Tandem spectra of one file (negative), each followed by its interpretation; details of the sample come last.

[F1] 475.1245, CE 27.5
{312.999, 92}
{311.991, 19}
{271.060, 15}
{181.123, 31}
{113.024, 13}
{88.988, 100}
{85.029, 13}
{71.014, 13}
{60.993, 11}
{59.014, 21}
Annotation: Best formula C23H24O11 as [M-H]-; not identified further.
Peaks: 181.123 C11H17O2-; 113.024 C5H5O3-; 88.988 C2HO4-; 85.029 C4H5O2-; 71.014 C3H3O2-; 60.993 CHO3-; 59.014 C2H3O2-

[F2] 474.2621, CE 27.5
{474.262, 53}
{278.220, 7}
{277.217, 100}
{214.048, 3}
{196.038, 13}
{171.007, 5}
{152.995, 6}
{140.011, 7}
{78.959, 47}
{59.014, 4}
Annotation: lysophosphatidylethanolamine; LPE 18:3; C23H42NO7P; [M-H]-.
Peaks: 474.262 C23H41NO7P- (precursor); 277.217 C18H29O2-; 196.038 C5H11NO5P-; 171.007 C3H8O6P-; 140.011 C2H7NO4P-; 78.959 O3P-; 59.014 C2H3O2-

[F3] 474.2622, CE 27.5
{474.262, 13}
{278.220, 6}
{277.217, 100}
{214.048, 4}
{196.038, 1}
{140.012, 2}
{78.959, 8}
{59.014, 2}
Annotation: LPE 18:3, C23H42NO7P, [M-H]-; lysophosphatidylethanolamine by its class-specific fragments.
Peaks: 474.262 C23H41NO7P- (precursor); 277.217 C18H29O2-; 78.959 O3P-

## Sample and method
Study organism: Camellia sinensis
Mass spectrometer: Q Exactive
Dataset: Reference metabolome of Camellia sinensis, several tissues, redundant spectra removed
